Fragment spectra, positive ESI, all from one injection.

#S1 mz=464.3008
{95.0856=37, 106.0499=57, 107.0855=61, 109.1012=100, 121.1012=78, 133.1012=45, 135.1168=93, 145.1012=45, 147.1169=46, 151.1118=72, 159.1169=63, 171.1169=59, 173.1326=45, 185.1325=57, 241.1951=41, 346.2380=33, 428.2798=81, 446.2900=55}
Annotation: The ion is C26H42NO6+. Eluted at 9.4 min.
Fragment ions: 446.2900 C26H40NO5+ (H2O lost); 428.2798 C26H38NO4+ (2 H2O lost); 346.2380 C21H32NO3+; 241.1951 C18H25+; 185.1325 C14H17+; 173.1326 C13H17+; 171.1169 C13H15+; 159.1169 C12H15+; 151.1118 C10H15O+; 147.1169 C11H15+; 145.1012 C11H13+; 135.1168 C10H15+; 133.1012 C10H13+; 121.1012 C9H13+; 109.1012 C8H13+; 107.0855 C8H11+; 106.0499 C3H8NO3+; 95.0856 C7H11+

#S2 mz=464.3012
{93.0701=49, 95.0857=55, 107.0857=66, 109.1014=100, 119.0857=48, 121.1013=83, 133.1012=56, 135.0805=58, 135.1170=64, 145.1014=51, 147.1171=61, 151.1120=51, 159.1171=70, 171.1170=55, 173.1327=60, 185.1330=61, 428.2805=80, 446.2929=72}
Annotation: Likely formula C26H41NO6 ([M+H]+, ion C26H42NO6+). Eluted at 9.9 min.
Fragment ions: 428.2805 C26H38NO4+ (2 H2O lost); 185.1330 C14H17+; 173.1327 C13H17+; 171.1170 C13H15+; 159.1171 C12H15+; 151.1120 C10H15O+; 147.1171 C11H15+; 145.1014 C11H13+; 135.1170 C10H15+; 135.0805 C9H11O+; 133.1012 C10H13+; 121.1013 C9H13+; 119.0857 C9H11+; 109.1014 C8H13+; 107.0857 C8H11+; 95.0857 C7H11+; 93.0701 C7H9+

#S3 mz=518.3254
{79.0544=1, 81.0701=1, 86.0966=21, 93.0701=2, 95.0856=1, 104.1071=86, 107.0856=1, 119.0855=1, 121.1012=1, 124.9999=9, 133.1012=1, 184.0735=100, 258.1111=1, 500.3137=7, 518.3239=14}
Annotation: LPC 18:3, C26H48NO7P, [M+H]+; lysophosphatidylcholine by its class-specific fragments. Eluted at 9.6 min.
Fragment ions: 518.3239 C26H49NO7P+ precursor; 500.3137 C26H47NO6P+ (H2O lost); 184.0735 C5H15NO4P+; 124.9999 C2H6O4P+; 104.1071 C5H14NO+; 86.0966 C5H12N+

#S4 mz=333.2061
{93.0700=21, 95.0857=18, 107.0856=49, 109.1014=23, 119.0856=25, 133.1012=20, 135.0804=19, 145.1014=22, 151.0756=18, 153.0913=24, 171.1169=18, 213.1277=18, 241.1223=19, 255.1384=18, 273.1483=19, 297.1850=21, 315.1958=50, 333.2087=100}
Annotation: No confident match or formula. Eluted at 9.4 min.

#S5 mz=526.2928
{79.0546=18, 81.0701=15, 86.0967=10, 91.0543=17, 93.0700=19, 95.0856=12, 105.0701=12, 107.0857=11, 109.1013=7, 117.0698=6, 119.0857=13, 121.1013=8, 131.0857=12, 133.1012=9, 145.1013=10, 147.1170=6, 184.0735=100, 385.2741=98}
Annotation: The ion is C27H45NO7P+. Class: Glycerophospholipids. Eluted at 9.8 min.
Fragment ions: 385.2741 C25H37O3+; 184.0735 C5H15NO4P+; 147.1170 C11H15+; 145.1013 C11H13+; 133.1012 C10H13+; 131.0857 C10H11+; 121.1013 C9H13+; 119.0857 C9H11+; 117.0698 C9H9+; 109.1013 C8H13+; 107.0857 C8H11+; 105.0701 C8H9+; 95.0856 C7H11+; 93.0700 C7H9+; 91.0543 C7H7+; 86.0967 C5H12N+; 81.0701 C6H9+; 79.0546 C6H7+

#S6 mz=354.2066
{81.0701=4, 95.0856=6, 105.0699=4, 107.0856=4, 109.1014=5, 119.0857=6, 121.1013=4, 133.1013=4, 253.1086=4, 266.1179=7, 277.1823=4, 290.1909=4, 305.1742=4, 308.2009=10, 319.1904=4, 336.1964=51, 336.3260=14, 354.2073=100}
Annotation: The ion is C22H28NO3+. Eluted at 10.1 min.
Fragment ions: 354.2073 C22H28NO3+ precursor; 336.1964 C22H26NO2+ (H2O lost); 308.2009 C21H26NO+ (CH2O2 lost); 290.1909 C21H24N+ (CH2O2 + H2O lost); 266.1179 C17H16NO2+ (C5H12O lost); 133.1013 C10H13+; 121.1013 C9H13+; 119.0857 C9H11+; 109.1014 C8H13+; 107.0856 C8H11+; 105.0699 C8H9+; 95.0856 C7H11+; 81.0701 C6H9+

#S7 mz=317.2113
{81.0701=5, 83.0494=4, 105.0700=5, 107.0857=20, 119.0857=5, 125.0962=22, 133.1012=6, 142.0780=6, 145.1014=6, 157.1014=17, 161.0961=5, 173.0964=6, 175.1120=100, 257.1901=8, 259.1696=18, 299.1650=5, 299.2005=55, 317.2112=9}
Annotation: The ion is C20H29O3+. Eluted at 9.6 min.
Fragment ions: 317.2112 C20H29O3+ precursor; 299.2005 C20H27O2+ (H2O lost); 259.1696 C17H23O2+ (C3H6O lost); 257.1901 C18H25O+ (C2H4O2 lost); 175.1120 C12H15O+; 173.0964 C12H13O+; 161.0961 C11H13O+; 157.1014 C12H13+; 145.1014 C11H13+; 133.1012 C10H13+; 125.0962 C8H13O+; 119.0857 C9H11+; 107.0857 C8H11+; 105.0700 C8H9+; 83.0494 C5H7O+; 81.0701 C6H9+

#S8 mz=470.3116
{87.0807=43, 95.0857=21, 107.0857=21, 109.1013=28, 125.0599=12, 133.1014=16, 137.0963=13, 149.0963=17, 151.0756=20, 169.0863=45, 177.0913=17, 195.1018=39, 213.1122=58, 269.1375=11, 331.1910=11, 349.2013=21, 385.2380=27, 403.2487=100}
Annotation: Likely formula C25H40O7 ([M+NH4]+, ion C25H44NO7+). Eluted at 10.0 min.
Fragment ions: 403.2487 C24H35O5+ (CH9NO2 lost); 385.2380 C24H33O4+ (CH11NO3 lost); 213.1122 C11H17O4+; 195.1018 C11H15O3+; 177.0913 C11H13O2+; 169.0863 C9H13O3+; 151.0756 C9H11O2+; 149.0963 C10H13O+; 137.0963 C9H13O+; 133.1014 C10H13+; 125.0599 C7H9O2+; 109.1013 C8H13+; 107.0857 C8H11+; 95.0857 C7H11+; 87.0807 C5H11O+

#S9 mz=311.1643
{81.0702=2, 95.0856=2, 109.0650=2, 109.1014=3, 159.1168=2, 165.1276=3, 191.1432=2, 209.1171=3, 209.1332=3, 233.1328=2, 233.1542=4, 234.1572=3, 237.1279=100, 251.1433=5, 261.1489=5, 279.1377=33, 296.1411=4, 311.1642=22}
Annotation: The ion is C20H23O3+. Eluted at 9.5 min.
Fragment ions: 311.1642 C20H23O3+ precursor; 279.1377 C19H19O2+ (CH4O lost); 261.1489 C16H21O3+ (C4H2 lost); 251.1433 C18H19O+ (C2H4O2 lost); 237.1279 C17H17O+ (C3H6O2 lost)

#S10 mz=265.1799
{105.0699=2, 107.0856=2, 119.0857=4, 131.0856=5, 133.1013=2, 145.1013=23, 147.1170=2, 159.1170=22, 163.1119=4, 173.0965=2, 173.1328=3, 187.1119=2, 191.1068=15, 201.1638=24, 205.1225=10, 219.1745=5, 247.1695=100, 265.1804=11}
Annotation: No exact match. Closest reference: parthenolide, C=C1C(=O)OC2C1CCC(C)=CCCC1(C)OC21 ([M+H]+ 249.1485), shifted by +16.0313 (+CH4). That gives C16H24O3 ([M+H]+). The formula is firmer than the structure. Eluted at 9.4 min.
Fragment ions: 265.1804 C16H25O3+ precursor; 247.1695 C16H23O2+ (H2O lost); 219.1745 C15H23O+ (CH2O2 lost); 205.1225 C13H17O2+ (C3H8O lost); 201.1638 C15H21+ (CH2O2 + H2O lost); 191.1068 C12H15O2+ (C4H10O lost); 187.1119 C13H15O+ (C3H10O2 lost); 173.1328 C13H17+ (C3H8O3 lost); 163.1119 C11H15O+; 159.1170 C12H15+; 147.1170 C11H15+; 145.1013 C11H13+; 133.1013 C10H13+; 131.0856 C10H11+; 119.0857 C9H11+; 107.0856 C8H11+; 105.0699 C8H9+

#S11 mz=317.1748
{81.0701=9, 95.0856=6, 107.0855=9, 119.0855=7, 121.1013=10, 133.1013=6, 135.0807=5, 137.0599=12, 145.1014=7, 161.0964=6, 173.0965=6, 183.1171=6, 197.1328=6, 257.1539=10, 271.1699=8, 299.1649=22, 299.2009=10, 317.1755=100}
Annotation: The ion is C19H25O4+. Eluted at 9.6 min.
Fragment ions: 317.1755 C19H25O4+ precursor; 299.1649 C19H23O3+ (H2O lost); 271.1699 C18H23O2+ (CH2O2 lost); 257.1539 C17H21O2+ (C2H4O2 lost); 197.1328 C15H17+; 183.1171 C14H15+; 173.0965 C12H13O+; 161.0964 C11H13O+; 145.1014 C11H13+; 137.0599 C8H9O2+; 135.0807 C9H11O+; 133.1013 C10H13+; 121.1013 C9H13+; 119.0855 C9H11+; 107.0855 C8H11+; 95.0856 C7H11+; 81.0701 C6H9+

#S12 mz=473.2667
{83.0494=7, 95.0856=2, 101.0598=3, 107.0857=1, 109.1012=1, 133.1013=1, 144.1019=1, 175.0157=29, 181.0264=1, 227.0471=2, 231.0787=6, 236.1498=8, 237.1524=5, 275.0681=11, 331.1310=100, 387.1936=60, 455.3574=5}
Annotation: No confident match or formula. Eluted at 9.9 min.

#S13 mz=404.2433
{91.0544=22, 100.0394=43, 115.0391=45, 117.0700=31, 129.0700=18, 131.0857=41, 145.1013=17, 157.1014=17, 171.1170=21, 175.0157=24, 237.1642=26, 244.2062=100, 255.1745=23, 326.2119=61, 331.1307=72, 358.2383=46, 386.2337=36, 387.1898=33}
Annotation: Likely formula C23H33NO5 ([M+H]+, ion C23H34NO5+). Eluted at 9.5 min.
Fragment ions: 386.2337 C23H32NO4+ (H2O lost); 358.2383 C22H32NO3+ (CH2O2 lost); 326.2119 C21H28NO2+ (C2H6O3 lost); 255.1745 C18H23O+; 244.2062 C17H26N+; 237.1642 C18H21+; 171.1170 C13H15+; 157.1014 C12H13+; 145.1013 C11H13+; 131.0857 C10H11+; 129.0700 C10H9+; 117.0700 C9H9+; 115.0391 C5H7O3+; 100.0394 C4H6NO2+; 91.0544 C7H7+

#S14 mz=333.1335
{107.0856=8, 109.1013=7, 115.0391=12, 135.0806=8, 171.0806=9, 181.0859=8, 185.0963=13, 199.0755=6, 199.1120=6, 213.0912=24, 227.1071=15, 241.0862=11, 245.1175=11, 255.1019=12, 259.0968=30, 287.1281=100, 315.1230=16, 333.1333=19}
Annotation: Likely formula C18H20O6 ([M+H]+, ion C18H21O6+). Eluted at 9.4 min.
Fragment ions: 333.1333 C18H21O6+ precursor; 315.1230 C18H19O5+ (H2O lost); 287.1281 C17H19O4+ (CH2O2 lost); 259.0968 C15H15O4+ (C3H6O2 lost); 255.1019 C16H15O3+ (C2H6O3 lost); 245.1175 C15H17O3+ (C3H4O3 lost); 241.0862 C15H13O3+ (C3H8O3 lost); 227.1071 C15H15O2+; 213.0912 C14H13O2+; 199.1120 C14H15O+; 199.0755 C13H11O2+; 185.0963 C13H13O+; 181.0859 C10H13O3+; 171.0806 C12H11O+; 135.0806 C9H11O+; 115.0391 C5H7O3+; 109.1013 C8H13+; 107.0856 C8H11+

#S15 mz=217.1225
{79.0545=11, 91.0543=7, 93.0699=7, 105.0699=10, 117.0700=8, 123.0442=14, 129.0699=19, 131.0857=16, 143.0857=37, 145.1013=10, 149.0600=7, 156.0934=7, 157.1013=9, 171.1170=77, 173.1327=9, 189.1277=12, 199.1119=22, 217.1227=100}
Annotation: The ion is C14H17O2+. Eluted at 9.4 min.
Fragment ions: 217.1227 C14H17O2+ precursor; 199.1119 C14H15O+ (H2O lost); 189.1277 C13H17O+ (CO lost); 173.1327 C13H17+ (CO2 lost); 171.1170 C13H15+ (CH2O2 lost); 157.1013 C12H13+ (C2H4O2 lost); 149.0600 C9H9O2+ (C5H8 lost); 145.1013 C11H13+ (C3H4O2 lost); 143.0857 C11H11+ (C3H6O2 lost); 131.0857 C10H11+ (C4H6O2 lost); 129.0699 C10H9+ (C4H8O2 lost); 123.0442 C7H7O2+ (C7H10 lost); 117.0700 C9H9+; 105.0699 C8H9+; 93.0699 C7H9+; 91.0543 C7H7+; 79.0545 C6H7+

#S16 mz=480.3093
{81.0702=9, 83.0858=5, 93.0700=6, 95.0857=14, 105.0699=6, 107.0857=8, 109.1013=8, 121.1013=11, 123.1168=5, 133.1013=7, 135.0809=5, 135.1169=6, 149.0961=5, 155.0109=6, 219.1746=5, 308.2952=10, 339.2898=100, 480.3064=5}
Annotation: [M+H]+ of LPE 18:1, C23H46NO7P (rule-based lipid annotation). Eluted at 10.1 min.
Fragment ions: 480.3064 C23H47NO7P+ precursor; 339.2898 C21H39O3+; 308.2952 C20H38NO+; 219.1746 C15H23O+; 155.0109 C3H8O5P+; 149.0961 C10H13O+; 135.1169 C10H15+; 135.0809 C9H11O+; 133.1013 C10H13+; 123.1168 C9H15+; 121.1013 C9H13+; 109.1013 C8H13+; 107.0857 C8H11+; 105.0699 C8H9+; 95.0857 C7H11+; 93.0700 C7H9+; 83.0858 C6H11+; 81.0702 C6H9+

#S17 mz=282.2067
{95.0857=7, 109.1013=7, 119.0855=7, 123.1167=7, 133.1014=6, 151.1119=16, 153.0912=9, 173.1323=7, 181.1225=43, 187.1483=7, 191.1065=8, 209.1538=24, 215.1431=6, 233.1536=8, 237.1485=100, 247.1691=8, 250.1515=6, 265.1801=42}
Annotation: The ion is C16H28NO3+. Eluted at 9.9 min.
Fragment ions: 265.1801 C16H25O3+ (NH3 lost); 247.1691 C16H23O2+ (H2O + NH3 lost); 237.1485 C14H21O3+ (C2H7N lost); 233.1536 C15H21O2+ (CH7NO lost); 215.1431 C15H19O+ (CH9NO2 lost); 209.1538 C13H21O2+ (C3H7NO lost); 187.1483 C14H19+ (C2H9NO3 lost); 181.1225 C11H17O2+; 173.1323 C13H17+; 153.0912 C9H13O2+; 151.1119 C10H15O+; 133.1014 C10H13+; 123.1167 C9H15+; 119.0855 C9H11+; 109.1013 C8H13+; 95.0857 C7H11+

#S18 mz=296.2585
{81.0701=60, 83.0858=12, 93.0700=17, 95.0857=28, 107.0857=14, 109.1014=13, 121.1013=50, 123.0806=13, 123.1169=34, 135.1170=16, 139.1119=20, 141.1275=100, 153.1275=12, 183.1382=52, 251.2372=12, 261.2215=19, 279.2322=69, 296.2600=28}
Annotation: The ion is C18H34NO2+. Eluted at 10.1 min.
Fragment ions: 296.2600 C18H34NO2+ precursor; 279.2322 C18H31O2+ (NH3 lost); 261.2215 C18H29O+ (H2O + NH3 lost); 251.2372 C17H31O+ (CH3NO lost); 183.1382 C11H19O2+; 153.1275 C10H17O+; 141.1275 C9H17O+; 139.1119 C9H15O+; 135.1170 C10H15+; 123.1169 C9H15+; 123.0806 C8H11O+; 121.1013 C9H13+; 109.1014 C8H13+; 107.0857 C8H11+; 95.0857 C7H11+; 93.0700 C7H9+; 83.0858 C6H11+; 81.0701 C6H9+

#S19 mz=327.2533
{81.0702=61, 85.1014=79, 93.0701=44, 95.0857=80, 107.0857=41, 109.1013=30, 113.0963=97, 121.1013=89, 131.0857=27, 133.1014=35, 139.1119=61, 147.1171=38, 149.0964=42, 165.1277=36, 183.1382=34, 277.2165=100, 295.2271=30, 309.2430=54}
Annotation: Likely formula C19H34O4 ([M+H]+, ion C19H35O4+). Class: Fatty Acyls. Eluted at 10.0 min.
Fragment ions: 309.2430 C19H33O3+ (H2O lost); 295.2271 C18H31O3+ (CH4O lost); 277.2165 C18H29O2+ (CH6O2 lost); 183.1382 C11H19O2+; 165.1277 C11H17O+; 149.0964 C10H13O+; 147.1171 C11H15+; 139.1119 C9H15O+; 133.1014 C10H13+; 131.0857 C10H11+; 121.1013 C9H13+; 113.0963 C7H13O+; 109.1013 C8H13+; 107.0857 C8H11+; 95.0857 C7H11+; 93.0701 C7H9+; 85.1014 C6H13+; 81.0702 C6H9+

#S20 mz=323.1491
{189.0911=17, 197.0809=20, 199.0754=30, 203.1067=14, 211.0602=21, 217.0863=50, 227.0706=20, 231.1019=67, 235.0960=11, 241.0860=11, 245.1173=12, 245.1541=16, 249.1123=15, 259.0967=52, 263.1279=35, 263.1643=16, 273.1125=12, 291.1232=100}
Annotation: Likely formula C17H22O6 ([M+H]+, ion C17H23O6+). Eluted at 9.4 min.
Fragment ions: 291.1232 C16H19O5+ (CH4O lost); 273.1125 C16H17O4+ (CH6O2 lost); 263.1279 C15H19O4+ (C2H4O2 lost); 259.0967 C15H15O4+ (C2H8O2 lost); 249.1123 C14H17O4+ (C3H6O2 lost); 245.1541 C16H21O2+ (CH2O4 lost); 245.1173 C15H17O3+ (C2H6O3 lost); 241.0860 C15H13O3+ (C2H10O3 lost); 235.0960 C13H15O4+ (C4H8O2 lost); 231.1019 C14H15O3+ (C3H8O3 lost); 227.0706 C14H11O3+ (C3H12O3 lost); 217.0863 C13H13O3+; 211.0602 C10H11O5+; 203.1067 C13H15O2+; 197.0809 C10H13O4+; 189.0911 C12H13O2+

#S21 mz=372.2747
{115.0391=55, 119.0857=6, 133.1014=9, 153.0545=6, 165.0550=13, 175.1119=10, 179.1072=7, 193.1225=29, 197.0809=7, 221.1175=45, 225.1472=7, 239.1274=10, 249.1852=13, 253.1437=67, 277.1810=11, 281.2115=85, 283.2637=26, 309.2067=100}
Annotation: Likely formula C20H34O5 ([M+NH4]+, ion C20H38NO5+). Eluted at 10.2 min.
Fragment ions: 309.2067 C18H29O4+ (C2H9NO lost); 283.2637 C18H35O2+ (C2H3NO3 lost); 281.2115 C17H29O3+ (C3H9NO2 lost); 277.1810 C17H25O3+ (C3H13NO2 lost); 197.0809 C10H13O4+; 193.1225 C12H17O2+; 179.1072 C11H15O2+; 175.1119 C12H15O+; 165.0550 C9H9O3+; 153.0545 C8H9O3+; 133.1014 C10H13+; 119.0857 C9H11+; 115.0391 C5H7O3+

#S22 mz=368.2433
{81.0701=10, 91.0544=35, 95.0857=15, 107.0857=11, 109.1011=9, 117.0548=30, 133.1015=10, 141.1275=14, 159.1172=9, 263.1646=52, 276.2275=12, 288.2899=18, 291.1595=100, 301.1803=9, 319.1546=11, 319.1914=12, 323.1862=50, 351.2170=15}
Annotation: Likely formula C20H30O5 ([M+NH4]+, ion C20H34NO5+). Eluted at 10.1 min.
Fragment ions: 351.2170 C20H31O5+ (NH3 lost); 323.1862 C18H27O5+ (C2H7N lost); 319.1914 C19H27O4+ (CH7NO lost); 301.1803 C19H25O3+ (CH9NO2 lost); 291.1595 C17H23O4+ (C3H11NO lost); 263.1646 C16H23O3+; 159.1172 C12H15+; 141.1275 C9H17O+; 133.1015 C10H13+; 117.0548 C5H9O3+; 109.1011 C8H13+; 107.0857 C8H11+; 95.0857 C7H11+; 91.0544 C7H7+; 81.0701 C6H9+

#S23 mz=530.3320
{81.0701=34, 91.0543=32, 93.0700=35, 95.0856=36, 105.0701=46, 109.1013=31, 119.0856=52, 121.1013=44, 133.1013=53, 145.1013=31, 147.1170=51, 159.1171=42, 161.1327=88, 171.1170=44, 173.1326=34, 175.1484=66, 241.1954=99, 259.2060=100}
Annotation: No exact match. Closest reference: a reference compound, C=C1C(OC2OC(CO)C(O)C(O)C2O)CC2C(C)(C)C(O)CCC2(C)C1CCC(C)=CCO ([M+NH4]+ 502.3374), shifted by +27.9949 (+CO). Likely C27H44O9, observed as [M+NH4]+. Treat the relationship as a lead only. Eluted at 9.7 min.
Fragment ions: 241.1954 C18H25+; 175.1484 C13H19+; 173.1326 C13H17+; 171.1170 C13H15+; 161.1327 C12H17+; 159.1171 C12H15+; 147.1170 C11H15+; 145.1013 C11H13+; 133.1013 C10H13+; 121.1013 C9H13+; 119.0856 C9H11+; 109.1013 C8H13+; 105.0701 C8H9+; 95.0856 C7H11+; 93.0700 C7H9+; 91.0543 C7H7+; 81.0701 C6H9+

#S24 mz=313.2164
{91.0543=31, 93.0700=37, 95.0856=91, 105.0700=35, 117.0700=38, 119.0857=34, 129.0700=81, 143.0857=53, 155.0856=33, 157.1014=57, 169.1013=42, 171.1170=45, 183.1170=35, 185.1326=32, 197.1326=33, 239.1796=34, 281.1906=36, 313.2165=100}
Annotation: The ion is C21H29O2+. Eluted at 9.8 min.
Fragment ions: 313.2165 C21H29O2+ precursor; 281.1906 C20H25O+ (CH4O lost); 239.1796 C18H23+ (C3H6O2 lost); 197.1326 C15H17+; 185.1326 C14H17+; 183.1170 C14H15+; 171.1170 C13H15+; 169.1013 C13H13+; 157.1014 C12H13+; 155.0856 C12H11+; 143.0857 C11H11+; 129.0700 C10H9+; 119.0857 C9H11+; 117.0700 C9H9+; 105.0700 C8H9+; 95.0856 C7H11+; 93.0700 C7H9+; 91.0543 C7H7+

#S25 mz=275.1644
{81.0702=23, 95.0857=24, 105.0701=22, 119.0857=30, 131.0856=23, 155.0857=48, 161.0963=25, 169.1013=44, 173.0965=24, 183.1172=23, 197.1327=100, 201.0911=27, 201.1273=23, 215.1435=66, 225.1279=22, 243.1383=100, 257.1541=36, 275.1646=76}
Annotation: The ion is C17H23O3+. Eluted at 9.8 min.
Fragment ions: 275.1646 C17H23O3+ precursor; 257.1541 C17H21O2+ (H2O lost); 243.1383 C16H19O2+ (CH4O lost); 225.1279 C16H17O+ (CH6O2 lost); 215.1435 C15H19O+ (C2H4O2 lost); 201.1273 C14H17O+ (C3H6O2 lost); 201.0911 C13H13O2+ (C4H10O lost); 197.1327 C15H17+ (C2H6O3 lost); 183.1172 C14H15+ (C3H8O3 lost); 173.0965 C12H13O+; 169.1013 C13H13+; 161.0963 C11H13O+; 155.0857 C12H11+; 131.0856 C10H11+; 119.0857 C9H11+; 105.0701 C8H9+; 95.0857 C7H11+; 81.0702 C6H9+

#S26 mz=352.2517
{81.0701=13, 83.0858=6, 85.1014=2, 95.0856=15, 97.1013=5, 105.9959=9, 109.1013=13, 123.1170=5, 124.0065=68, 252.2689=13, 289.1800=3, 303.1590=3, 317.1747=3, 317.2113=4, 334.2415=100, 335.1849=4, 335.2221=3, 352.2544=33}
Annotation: Likely formula C17H37NO4S ([M+H]+, ion C17H38NO4S+). Class: Organic sulfonic acids and derivatives. Eluted at 9.6 min.
Fragment ions: 352.2544 C17H38NO4S+ precursor; 334.2415 C17H36NO3S+ (H2O lost); 252.2689 C17H34N+ (H4O4S lost); 124.0065 C2H6NO3S+; 123.1170 C9H15+; 109.1013 C8H13+; 105.9959 C2H4NO2S+; 97.1013 C7H13+; 95.0856 C7H11+; 83.0858 C6H11+; 81.0701 C6H9+
Ranked candidates for C17H37NO4S [M+H]+: Capnine, CC(C)CCCCCCCCCCCC(O)C(N)CS(=O)(=O)O, p=0.30; CCCCCCCCCCCCCCC(O)C(N)CS(=O)(=O)O (in silico), p=0.08; other, p=0.62

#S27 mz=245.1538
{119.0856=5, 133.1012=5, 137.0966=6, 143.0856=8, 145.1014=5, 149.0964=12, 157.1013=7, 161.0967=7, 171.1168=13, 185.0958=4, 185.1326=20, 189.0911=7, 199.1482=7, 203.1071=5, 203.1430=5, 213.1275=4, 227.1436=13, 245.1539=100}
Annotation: The ion is C16H21O2+. Eluted at 10.1 min.
Fragment ions: 245.1539 C16H21O2+ precursor; 227.1436 C16H19O+ (H2O lost); 213.1275 C15H17O+ (CH4O lost); 203.1430 C14H19O+ (C2H2O lost); 203.1071 C13H15O2+ (C3H6 lost); 199.1482 C15H19+ (CH2O2 lost); 189.0911 C12H13O2+ (C4H8 lost); 185.1326 C14H17+ (C2H4O2 lost); 185.0958 C13H13O+ (C3H8O lost); 171.1168 C13H15+ (C3H6O2 lost); 161.0967 C11H13O+ (C5H8O lost); 157.1013 C12H13+ (C4H8O2 lost); 149.0964 C10H13O+ (C6H8O lost); 145.1014 C11H13+; 143.0856 C11H11+; 137.0966 C9H13O+; 133.1012 C10H13+; 119.0856 C9H11+

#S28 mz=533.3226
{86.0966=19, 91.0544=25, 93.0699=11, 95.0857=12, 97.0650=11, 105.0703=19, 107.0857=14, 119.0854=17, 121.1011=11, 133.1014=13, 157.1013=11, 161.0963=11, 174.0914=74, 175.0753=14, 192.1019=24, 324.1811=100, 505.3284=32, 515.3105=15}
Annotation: Likely formula C29H44N2O7 ([M+H]+, ion C29H45N2O7+). Eluted at 10.2 min.
Fragment ions: 505.3284 C28H45N2O6+ (CO lost); 324.1811 C17H26NO5+; 192.1019 C11H14NO2+; 175.0753 C11H11O2+; 174.0914 C11H12NO+; 161.0963 C11H13O+; 157.1013 C12H13+; 133.1014 C10H13+; 121.1011 C9H13+; 119.0854 C9H11+; 107.0857 C8H11+; 105.0703 C8H9+; 97.0650 C6H9O+; 95.0857 C7H11+; 93.0699 C7H9+; 91.0544 C7H7+; 86.0966 C5H12N+

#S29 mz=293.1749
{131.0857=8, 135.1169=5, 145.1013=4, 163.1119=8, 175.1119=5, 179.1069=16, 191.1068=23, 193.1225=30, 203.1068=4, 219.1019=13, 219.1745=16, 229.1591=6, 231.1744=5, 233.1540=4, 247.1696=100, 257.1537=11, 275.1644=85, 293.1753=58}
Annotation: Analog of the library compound (CC(C(=O)O)=C1CCC2(C)CCC(=O)C(C)C2C1=O); mass difference +28.0313, +C2H4. That gives C17H24O4 ([M+H]+). The scaffold is a hypothesis. Eluted at 9.7 min.
Fragment ions: 293.1753 C17H25O4+ precursor; 275.1644 C17H23O3+ (H2O lost); 257.1537 C17H21O2+ (2 H2O lost); 247.1696 C16H23O2+ (CH2O2 lost); 233.1540 C15H21O2+ (C2H4O2 lost); 229.1591 C16H21O+ (CH2O2 + H2O lost); 219.1745 C15H23O+ (C2H2O3 lost); 191.1068 C12H15O2+; 179.1069 C11H15O2+; 175.1119 C12H15O+; 163.1119 C11H15O+; 145.1013 C11H13+; 135.1169 C10H15+; 131.0857 C10H11+

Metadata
Source given for the study: Ocean Environmental Samples
Mass spectrometer: Q Exactive
Study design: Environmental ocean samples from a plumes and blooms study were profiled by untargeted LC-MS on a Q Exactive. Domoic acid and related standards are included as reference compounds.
This injection: method: Q Exactive LC-MS
Dataset: 220420 PlumesBlooms EnvMetabOrbi
Tags: Ocean
